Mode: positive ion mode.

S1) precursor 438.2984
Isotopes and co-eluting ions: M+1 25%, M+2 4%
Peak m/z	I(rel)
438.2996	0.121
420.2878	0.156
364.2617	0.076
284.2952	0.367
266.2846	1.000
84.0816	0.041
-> C21H44NO6P, seen as [M+H]+: LPE O-16:1. The chain is known only by its carbons and double bonds. It comes off at 3.9 min.
Annotated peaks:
  438.2996 C21H45NO6P+ (precursor)
  420.2878 C21H43NO5P+
  364.2617 C18H39NO4P+
  284.2952 C18H38NO+
  266.2846 C18H36N+
  84.0816 C5H10N+

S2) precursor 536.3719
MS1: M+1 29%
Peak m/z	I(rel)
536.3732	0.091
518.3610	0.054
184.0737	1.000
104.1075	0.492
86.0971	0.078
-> Lipid: LPC 19:1 (C27H54NO7P, [M+H]+). It comes off at 4.1 min.
Annotated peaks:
  536.3732 C27H55NO7P+ (precursor)
  518.3610 C27H53NO6P+
  184.0737 C5H15NO4P+
  104.1075 C5H14NO+
  86.0971 C5H12N+

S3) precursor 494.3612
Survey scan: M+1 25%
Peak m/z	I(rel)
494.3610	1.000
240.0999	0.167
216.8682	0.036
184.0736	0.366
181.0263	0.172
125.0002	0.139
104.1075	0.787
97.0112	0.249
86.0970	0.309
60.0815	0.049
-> Likely formula C25H52NO6P ([M+H]+, ion C25H53NO6P+). (p = 0.95). It comes off at 4.2 min.
Annotated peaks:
  494.3610 C25H53NO6P+ (precursor)
  240.0999 C8H19NO5P+
  184.0736 C5H15NO4P+
  181.0263 C5H10O5P+
  125.0002 C2H6O4P+
  104.1075 C5H14NO+
  86.0970 C5H12N+
  60.0815 C3H10N+

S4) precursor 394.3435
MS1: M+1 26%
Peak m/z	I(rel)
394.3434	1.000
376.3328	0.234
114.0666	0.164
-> Best ion formula, uncertain: C23H44N3O2+. (p = 0.73). It comes off at 4.2 min.
Annotated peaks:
  394.3434 C23H44N3O2+ (precursor)
  376.3328 C23H42N3O+
  114.0666 C4H8N3O+

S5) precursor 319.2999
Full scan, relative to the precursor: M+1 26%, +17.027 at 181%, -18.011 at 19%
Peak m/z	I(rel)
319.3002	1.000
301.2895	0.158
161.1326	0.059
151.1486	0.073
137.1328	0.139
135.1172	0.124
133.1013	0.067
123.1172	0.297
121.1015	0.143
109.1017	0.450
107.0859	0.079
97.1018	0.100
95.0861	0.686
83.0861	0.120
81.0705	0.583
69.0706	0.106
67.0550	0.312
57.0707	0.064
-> The ion is C22H39O+. Likely class: Fatty Acyls. (p = 1.00). It comes off at 4.3 min.
Annotated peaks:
  319.3002 C22H39O+ (precursor)
  301.2895 C22H37+
  161.1326 C12H17+
  151.1486 C11H19+
  137.1328 C10H17+
  135.1172 C10H15+
  133.1013 C10H13+
  123.1172 C9H15+
  121.1015 C9H13+
  109.1017 C8H13+
  107.0859 C8H11+
  97.1018 C7H13+
  95.0861 C7H11+
  83.0861 C6H11+
  81.0705 C6H9+
  69.0706 C5H9+
  67.0550 C5H7+
  57.0707 C4H9+

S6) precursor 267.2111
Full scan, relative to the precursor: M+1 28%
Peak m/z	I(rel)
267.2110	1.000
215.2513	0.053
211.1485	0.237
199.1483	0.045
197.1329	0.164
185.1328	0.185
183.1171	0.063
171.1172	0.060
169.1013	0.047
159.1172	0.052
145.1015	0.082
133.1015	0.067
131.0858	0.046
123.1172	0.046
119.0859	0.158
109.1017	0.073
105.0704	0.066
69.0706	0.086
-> The ion is C20H27+. (p = 1.00). It comes off at 4.3 min.
Annotated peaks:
  267.2110 C20H27+ (precursor)
  211.1485 C16H19+
  199.1483 C15H19+
  197.1329 C15H17+
  185.1328 C14H17+
  183.1171 C14H15+
  171.1172 C13H15+
  169.1013 C13H13+
  159.1172 C12H15+
  145.1015 C11H13+
  133.1015 C10H13+
  131.0858 C10H11+
  123.1172 C9H15+
  119.0859 C9H11+
  109.1017 C8H13+
  105.0704 C8H9+
  69.0706 C5H9+

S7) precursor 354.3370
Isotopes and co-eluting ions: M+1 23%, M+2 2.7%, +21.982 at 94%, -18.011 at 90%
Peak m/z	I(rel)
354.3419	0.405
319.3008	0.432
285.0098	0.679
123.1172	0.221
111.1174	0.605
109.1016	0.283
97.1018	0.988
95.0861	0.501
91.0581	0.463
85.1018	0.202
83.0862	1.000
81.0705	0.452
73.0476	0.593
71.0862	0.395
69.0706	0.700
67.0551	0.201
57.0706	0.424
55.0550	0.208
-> The ion is C22H44NO2+. (p = 1.00). It comes off at 4.3 min.
Annotated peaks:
  354.3419 C22H44NO2+ (precursor)
  319.3008 C22H39O+
  123.1172 C9H15+
  111.1174 C8H15+
  109.1016 C8H13+
  97.1018 C7H13+
  95.0861 C7H11+
  85.1018 C6H13+
  83.0862 C6H11+
  81.0705 C6H9+
  71.0862 C5H11+
  69.0706 C5H9+
  67.0551 C5H7+
  57.0706 C4H9+
  55.0550 C4H7+

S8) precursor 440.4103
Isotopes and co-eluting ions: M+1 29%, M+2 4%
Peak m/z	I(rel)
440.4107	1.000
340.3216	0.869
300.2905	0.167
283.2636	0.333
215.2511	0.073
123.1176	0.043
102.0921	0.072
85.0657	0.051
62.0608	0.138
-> Likely formula C27H53NO3 ([M+H]+, ion C27H54NO3+). Likely class: Fatty Acyls. (p = 0.97). It comes off at 4.5 min.
Annotated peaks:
  440.4107 C27H54NO3+ (precursor)
  340.3216 C21H42NO2+
  300.2905 C18H38NO2+
  283.2636 C18H35O2+
  123.1176 C9H15+
  102.0921 C5H12NO+
  85.0657 C5H9O+
  62.0608 C2H8NO+
Ranked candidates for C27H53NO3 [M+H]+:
  CCCCCCCCCCCCCCCC(=O)OCCN1C(C)(C)CC(O)CC1(C)C (in silico) 20%
  other 80%

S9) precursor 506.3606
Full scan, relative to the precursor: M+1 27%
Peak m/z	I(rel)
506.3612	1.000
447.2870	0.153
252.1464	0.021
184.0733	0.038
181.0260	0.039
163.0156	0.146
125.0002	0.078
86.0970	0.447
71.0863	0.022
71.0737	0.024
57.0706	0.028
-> The ion is C26H53NO6P+. Likely class: Glycerophospholipids. (p = 1.00). It comes off at 4.6 min.
Annotated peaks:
  506.3612 C26H53NO6P+ (precursor)
  184.0733 C5H15NO4P+
  181.0260 C5H10O5P+
  163.0156 C5H8O4P+
  125.0002 C2H6O4P+
  86.0970 C5H12N+
  71.0863 C5H11+
  57.0706 C4H9+

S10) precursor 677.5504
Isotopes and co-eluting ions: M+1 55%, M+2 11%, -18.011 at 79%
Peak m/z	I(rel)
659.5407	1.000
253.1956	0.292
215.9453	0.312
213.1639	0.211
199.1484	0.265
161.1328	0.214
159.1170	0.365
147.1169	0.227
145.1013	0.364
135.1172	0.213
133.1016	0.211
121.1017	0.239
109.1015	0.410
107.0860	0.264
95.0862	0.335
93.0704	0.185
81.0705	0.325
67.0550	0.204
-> Level 4: C45H73O4+. It comes off at 4.6 min.
Annotated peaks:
  659.5407 C45H71O3+
  253.1956 C19H25+
  213.1639 C16H21+
  199.1484 C15H19+
  161.1328 C12H17+
  159.1170 C12H15+
  147.1169 C11H15+
  145.1013 C11H13+
  135.1172 C10H15+
  133.1016 C10H13+
  121.1017 C9H13+
  109.1015 C8H13+
  107.0860 C8H11+
  95.0862 C7H11+
  93.0704 C7H9+
  81.0705 C6H9+
  67.0550 C5H7+

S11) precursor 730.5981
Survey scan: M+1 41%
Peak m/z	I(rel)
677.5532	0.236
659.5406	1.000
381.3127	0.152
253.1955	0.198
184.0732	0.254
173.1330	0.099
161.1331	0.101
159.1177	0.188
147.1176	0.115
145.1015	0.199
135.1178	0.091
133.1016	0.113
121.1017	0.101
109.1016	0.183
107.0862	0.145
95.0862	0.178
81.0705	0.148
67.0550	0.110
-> Level 4: C45H76O6 | [M+NH4]+. It comes off at 4.7 min.
Annotated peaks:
  677.5532 C45H73O4+
  659.5406 C45H71O3+
  253.1955 C19H25+
  184.0732 C9H12O4+•
  173.1330 C13H17+
  161.1331 C12H17+
  159.1177 C12H15+
  147.1176 C11H15+
  145.1015 C11H13+
  135.1178 C10H15+
  133.1016 C10H13+
  121.1017 C9H13+
  109.1016 C8H13+
  107.0862 C8H11+
  95.0862 C7H11+
  81.0705 C6H9+
  67.0550 C5H7+

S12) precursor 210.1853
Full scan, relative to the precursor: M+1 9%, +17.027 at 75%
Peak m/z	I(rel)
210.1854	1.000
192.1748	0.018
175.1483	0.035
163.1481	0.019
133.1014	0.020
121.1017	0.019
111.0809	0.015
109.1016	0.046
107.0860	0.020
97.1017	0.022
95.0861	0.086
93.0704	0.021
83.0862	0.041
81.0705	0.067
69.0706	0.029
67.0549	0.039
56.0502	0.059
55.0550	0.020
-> The ion is C13H24NO+. (p = 0.99). It comes off at 4.7 min.
Annotated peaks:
  210.1854 C13H24NO+ (precursor)
  192.1748 C13H22N+
  175.1483 C13H19+
  163.1481 C12H19+
  133.1014 C10H13+
  121.1017 C9H13+
  111.0809 C7H11O+
  109.1016 C8H13+
  107.0860 C8H11+
  97.1017 C7H13+
  95.0861 C7H11+
  93.0704 C7H9+
  83.0862 C6H11+
  81.0705 C6H9+
  69.0706 C5H9+
  67.0549 C5H7+
  56.0502 C3H6N+
  55.0550 C4H7+

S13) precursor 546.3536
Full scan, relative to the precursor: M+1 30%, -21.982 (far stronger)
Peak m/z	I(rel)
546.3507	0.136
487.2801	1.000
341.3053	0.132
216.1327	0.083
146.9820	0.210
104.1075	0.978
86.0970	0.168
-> C26H54NO7P, seen as [M+Na]+: LPC 18:0. It comes off at 4.7 min.
Annotated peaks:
  546.3507 C26H54NNaO7P+ (precursor)
  487.2801 C23H45NaO7P+
  341.3053 C21H41O3+
  146.9820 C2H5NaO4P+
  104.1075 C5H14NO+
  86.0970 C5H12N+

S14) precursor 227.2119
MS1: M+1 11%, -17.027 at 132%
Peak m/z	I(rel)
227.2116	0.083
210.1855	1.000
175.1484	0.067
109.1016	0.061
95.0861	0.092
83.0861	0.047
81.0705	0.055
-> Likely formula C13H26N2O ([M+H]+, ion C13H27N2O+). (p = 0.74). It comes off at 4.8 min.
Annotated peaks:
  227.2116 C13H27N2O+ (precursor)
  210.1855 C13H24NO+
  109.1016 C8H13+
  95.0861 C7H11+
  83.0861 C6H11+
  81.0705 C6H9+

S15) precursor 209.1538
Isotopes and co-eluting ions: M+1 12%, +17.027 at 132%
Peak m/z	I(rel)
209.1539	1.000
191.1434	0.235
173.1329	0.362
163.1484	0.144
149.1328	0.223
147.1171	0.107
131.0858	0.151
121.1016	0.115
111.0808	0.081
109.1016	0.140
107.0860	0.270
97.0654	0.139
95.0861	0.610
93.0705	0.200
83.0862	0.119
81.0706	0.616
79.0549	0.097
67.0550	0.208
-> The ion is C13H21O2+. (p = 1.00). It comes off at 4.8 min.
Annotated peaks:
  209.1539 C13H21O2+ (precursor)
  191.1434 C13H19O+
  173.1329 C13H17+
  163.1484 C12H19+
  149.1328 C11H17+
  147.1171 C11H15+
  131.0858 C10H11+
  121.1016 C9H13+
  111.0808 C7H11O+
  109.1016 C8H13+
  107.0860 C8H11+
  97.0654 C6H9O+
  95.0861 C7H11+
  93.0705 C7H9+
  83.0862 C6H11+
  81.0706 C6H9+
  79.0549 C6H7+
  67.0550 C5H7+

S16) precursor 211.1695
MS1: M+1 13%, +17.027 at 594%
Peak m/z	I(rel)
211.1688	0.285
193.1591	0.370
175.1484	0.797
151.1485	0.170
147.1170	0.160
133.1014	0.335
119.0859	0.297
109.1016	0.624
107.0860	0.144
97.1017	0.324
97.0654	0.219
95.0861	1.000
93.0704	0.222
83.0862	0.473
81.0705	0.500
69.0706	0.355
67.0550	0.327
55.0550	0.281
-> The ion is C13H23O2+. (p = 1.00). It comes off at 4.8 min.
Annotated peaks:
  211.1688 C13H23O2+ (precursor)
  193.1591 C13H21O+
  175.1484 C13H19+
  151.1485 C11H19+
  147.1170 C11H15+
  133.1014 C10H13+
  109.1016 C8H13+
  107.0860 C8H11+
  97.1017 C7H13+
  97.0654 C6H9O+
  95.0861 C7H11+
  93.0704 C7H9+
  83.0862 C6H11+
  81.0705 C6H9+
  69.0706 C5H9+
  67.0550 C5H7+
  55.0550 C4H7+

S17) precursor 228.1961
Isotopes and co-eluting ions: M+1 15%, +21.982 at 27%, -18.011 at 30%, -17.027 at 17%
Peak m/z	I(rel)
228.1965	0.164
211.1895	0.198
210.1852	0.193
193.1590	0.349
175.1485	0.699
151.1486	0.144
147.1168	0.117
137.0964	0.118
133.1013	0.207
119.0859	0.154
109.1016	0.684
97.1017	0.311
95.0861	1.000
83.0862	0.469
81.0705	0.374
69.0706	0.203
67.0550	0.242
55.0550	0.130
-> The ion is C13H26NO2+. Likely class: Fatty Acyls. (p = 1.00). It comes off at 4.8 min.
Annotated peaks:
  228.1965 C13H26NO2+ (precursor)
  210.1852 C13H24NO+
  193.1590 C13H21O+
  175.1485 C13H19+
  151.1486 C11H19+
  147.1168 C11H15+
  133.1013 C10H13+
  119.0859 C9H11+
  109.1016 C8H13+
  97.1017 C7H13+
  95.0861 C7H11+
  83.0862 C6H11+
  81.0705 C6H9+
  69.0706 C5H9+
  67.0550 C5H7+
  55.0550 C4H7+

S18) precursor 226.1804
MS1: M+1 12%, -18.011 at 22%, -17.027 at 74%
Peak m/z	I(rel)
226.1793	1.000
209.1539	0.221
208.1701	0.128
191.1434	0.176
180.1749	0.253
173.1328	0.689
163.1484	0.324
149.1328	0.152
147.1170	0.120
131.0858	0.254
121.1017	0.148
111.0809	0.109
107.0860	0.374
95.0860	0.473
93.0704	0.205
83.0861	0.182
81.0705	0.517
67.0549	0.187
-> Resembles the [M+H-H2O]+ spectrum of Brassylic acid (O=C(O)CCCCCCCCCCCC(=O)O, m/z 227.1642); the precursor differs by +HN -O. 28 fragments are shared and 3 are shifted. That gives C13H24NO2+. Likely change: O replaced by NH (such as acid to amide). The scaffold is a hypothesis. It comes off at 4.8 min.
Annotated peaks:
  226.1793 C13H24NO2+ (precursor)
  209.1539 C13H21O2+
  208.1701 C13H22NO+
  191.1434 C13H19O+
  180.1749 C12H22N+
  173.1328 C13H17+
  163.1484 C12H19+
  149.1328 C11H17+
  147.1170 C11H15+
  131.0858 C10H11+
  121.1017 C9H13+
  111.0809 C7H11O+
  107.0860 C8H11+
  95.0860 C7H11+
  93.0704 C7H9+
  83.0861 C6H11+
  81.0705 C6H9+

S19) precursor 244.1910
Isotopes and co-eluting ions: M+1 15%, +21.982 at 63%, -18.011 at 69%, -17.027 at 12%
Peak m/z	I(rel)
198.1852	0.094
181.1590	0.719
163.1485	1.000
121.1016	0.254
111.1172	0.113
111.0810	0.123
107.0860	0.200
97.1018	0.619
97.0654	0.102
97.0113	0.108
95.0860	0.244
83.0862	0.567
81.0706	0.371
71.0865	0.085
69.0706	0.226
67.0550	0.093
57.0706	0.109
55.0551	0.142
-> The ion is C13H26NO3+. (p = 1.00). It comes off at 5.0 min.
Annotated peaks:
  198.1852 C12H24NO+
  181.1590 C12H21O+
  163.1485 C12H19+
  121.1016 C9H13+
  111.1172 C8H15+
  111.0810 C7H11O+
  107.0860 C8H11+
  97.1018 C7H13+
  97.0654 C6H9O+
  95.0860 C7H11+
  83.0862 C6H11+
  81.0706 C6H9+
  71.0865 C5H11+
  69.0706 C5H9+
  67.0550 C5H7+
  57.0706 C4H9+
  55.0551 C4H7+

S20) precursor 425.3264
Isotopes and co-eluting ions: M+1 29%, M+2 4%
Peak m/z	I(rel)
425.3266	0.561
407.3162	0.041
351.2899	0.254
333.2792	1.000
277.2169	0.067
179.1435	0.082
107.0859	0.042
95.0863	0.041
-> Likely formula C25H44O5 ([M+H]+, ion C25H45O5+). (p = 0.98). It comes off at 5.0 min.
Annotated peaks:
  425.3266 C25H45O5+ (precursor)
  407.3162 C25H43O4+
  351.2899 C22H39O3+
  333.2792 C22H37O2+
  277.2169 C18H29O2+
  179.1435 C12H19O+
  107.0859 C8H11+
  95.0863 C7H11+
Ranked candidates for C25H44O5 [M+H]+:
  CCCCCc1oc(CCCCCCCCCCC(=O)OCC(O)CO)c(C)c1C (in silico) 16%
  CCCCCc1oc(CCCCCCCCCCC(=O)OC(CO)CO)c(C)c1C (in silico) 5%
  other 79%

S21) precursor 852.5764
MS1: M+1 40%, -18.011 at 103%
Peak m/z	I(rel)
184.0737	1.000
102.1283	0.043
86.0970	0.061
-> The ion is C47H83NO10P+. (p = 0.98). It comes off at 5.2 min.
Annotated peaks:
  184.0737 C5H15NO4P+
  102.1283 C6H16N+
  86.0970 C5H12N+

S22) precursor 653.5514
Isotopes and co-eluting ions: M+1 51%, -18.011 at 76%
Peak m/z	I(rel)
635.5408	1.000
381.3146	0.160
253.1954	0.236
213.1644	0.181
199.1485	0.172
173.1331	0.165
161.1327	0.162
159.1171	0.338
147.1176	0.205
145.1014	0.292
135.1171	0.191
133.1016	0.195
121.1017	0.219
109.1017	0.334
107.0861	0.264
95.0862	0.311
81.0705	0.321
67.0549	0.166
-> Best ion formula, uncertain: C43H73O4+. (p = 0.53). It comes off at 5.4 min.
Annotated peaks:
  635.5408 C43H71O3+
  253.1954 C19H25+
  213.1644 C16H21+
  199.1485 C15H19+
  173.1331 C13H17+
  161.1327 C12H17+
  159.1171 C12H15+
  147.1176 C11H15+
  145.1014 C11H13+
  135.1171 C10H15+
  133.1016 C10H13+
  121.1017 C9H13+
  109.1017 C8H13+
  107.0861 C8H11+
  95.0862 C7H11+
  81.0705 C6H9+
  67.0549 C5H7+

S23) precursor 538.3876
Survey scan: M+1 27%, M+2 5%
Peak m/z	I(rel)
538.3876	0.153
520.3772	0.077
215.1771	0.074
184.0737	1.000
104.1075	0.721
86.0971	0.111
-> Lipid: LPC 19:0 (C27H56NO7P, [M+H]+). It comes off at 5.4 min.
Annotated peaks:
  538.3876 C27H57NO7P+ (precursor)
  520.3772 C27H55NO6P+
  184.0737 C5H15NO4P+
  104.1075 C5H14NO+
  86.0971 C5H12N+

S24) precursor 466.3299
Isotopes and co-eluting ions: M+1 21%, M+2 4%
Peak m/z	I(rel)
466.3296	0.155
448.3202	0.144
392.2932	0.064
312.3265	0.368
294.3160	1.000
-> Likely formula C23H48NO6P ([M+H]+, ion C23H49NO6P+). Likely class: Glycerophospholipids. (p = 0.97). It comes off at 5.4 min.
Annotated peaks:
  466.3296 C23H49NO6P+ (precursor)
  448.3202 C23H47NO5P+
  392.2932 C20H43NO4P+
  312.3265 C20H42NO+
  294.3160 C20H40N+

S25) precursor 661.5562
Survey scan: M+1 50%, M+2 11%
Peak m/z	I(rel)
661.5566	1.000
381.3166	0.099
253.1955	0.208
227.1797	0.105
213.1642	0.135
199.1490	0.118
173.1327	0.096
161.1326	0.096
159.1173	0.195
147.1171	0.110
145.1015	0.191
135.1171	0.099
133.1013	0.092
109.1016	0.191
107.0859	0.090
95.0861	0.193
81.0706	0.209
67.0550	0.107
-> Level 4: C45H73O3+. It comes off at 5.5 min.
Annotated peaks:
  661.5566 C45H73O3+ (precursor)
  381.3166 C27H41O+
  253.1955 C19H25+
  227.1797 C17H23+
  213.1642 C16H21+
  199.1490 C15H19+
  173.1327 C13H17+
  161.1326 C12H17+
  159.1173 C12H15+
  147.1171 C11H15+
  145.1015 C11H13+
  135.1171 C10H15+
  133.1013 C10H13+
  109.1016 C8H13+
  107.0859 C8H11+
  95.0861 C7H11+
  81.0706 C6H9+
  67.0550 C5H7+

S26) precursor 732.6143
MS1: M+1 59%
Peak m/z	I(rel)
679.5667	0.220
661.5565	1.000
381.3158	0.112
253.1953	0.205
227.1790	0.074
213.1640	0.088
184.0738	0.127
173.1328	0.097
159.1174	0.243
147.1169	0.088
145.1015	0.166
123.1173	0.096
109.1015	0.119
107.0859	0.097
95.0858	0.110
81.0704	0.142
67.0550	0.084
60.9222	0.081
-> Best ion formula, uncertain: C45H82NO6+. (p = 0.70). It comes off at 5.5 min.
Annotated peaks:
  679.5667 C45H75O4+
  661.5565 C45H73O3+
  381.3158 C27H41O+
  253.1953 C19H25+
  213.1640 C16H21+
  184.0738 C9H12O4+•
  173.1328 C13H17+
  159.1174 C12H15+
  147.1169 C11H15+
  145.1015 C11H13+
  123.1173 C9H15+
  109.1015 C8H13+
  107.0859 C8H11+
  95.0858 C7H11+
  81.0704 C6H9+
  67.0550 C5H7+

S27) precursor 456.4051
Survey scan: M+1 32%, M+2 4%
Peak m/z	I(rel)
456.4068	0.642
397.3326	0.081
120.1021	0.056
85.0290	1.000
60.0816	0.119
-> Fragments are those of a acylcarnitine. Mass fits CAR 20:0, C27H53NO4, as [M+H]+. It comes off at 5.7 min.
Annotated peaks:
  456.4068 C27H54NO4+ (precursor)
  397.3326 C24H45O4+
  120.1021 C5H14NO2+
  85.0290 C4H5O2+
  60.0816 C3H10N+

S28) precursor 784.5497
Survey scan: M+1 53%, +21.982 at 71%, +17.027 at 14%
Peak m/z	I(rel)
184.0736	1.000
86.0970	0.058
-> Best ion formula, uncertain: C43H79NO9P+. It comes off at 5.8 min.
Annotated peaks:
  184.0736 C5H15NO4P+
  86.0970 C5H12N+

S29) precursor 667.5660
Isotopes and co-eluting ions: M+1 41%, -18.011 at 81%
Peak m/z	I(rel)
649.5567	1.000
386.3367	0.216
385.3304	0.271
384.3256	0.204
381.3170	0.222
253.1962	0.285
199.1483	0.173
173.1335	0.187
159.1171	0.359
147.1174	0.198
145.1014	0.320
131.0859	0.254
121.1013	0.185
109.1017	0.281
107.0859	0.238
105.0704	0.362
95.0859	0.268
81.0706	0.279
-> Formula only (level 4): C44H74O4, [M+H]+. It comes off at 5.9 min.
Annotated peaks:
  649.5567 C44H73O3+
  381.3170 C27H41O+
  253.1962 C19H25+
  199.1483 C15H19+
  173.1335 C13H17+
  159.1171 C12H15+
  147.1174 C11H15+
  145.1014 C11H13+
  131.0859 C10H11+
  121.1013 C9H13+
  109.1017 C8H13+
  107.0859 C8H11+
  105.0704 C8H9+
  95.0859 C7H11+
  81.0706 C6H9+

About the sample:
Organism or sample type: Danio rerio
Acquired on: Thermo Q Exactive HF-X Orbitrap
This injection: method: reversed phase C18, positive/negative switching, lipidomics; time: 4 weeks; genotype: tango2 mutant; material: muscle; chromatography: Reversed phase; ACQUITY UPLC BEH C18 (100 x 2.1mm,1.7um)
Dataset: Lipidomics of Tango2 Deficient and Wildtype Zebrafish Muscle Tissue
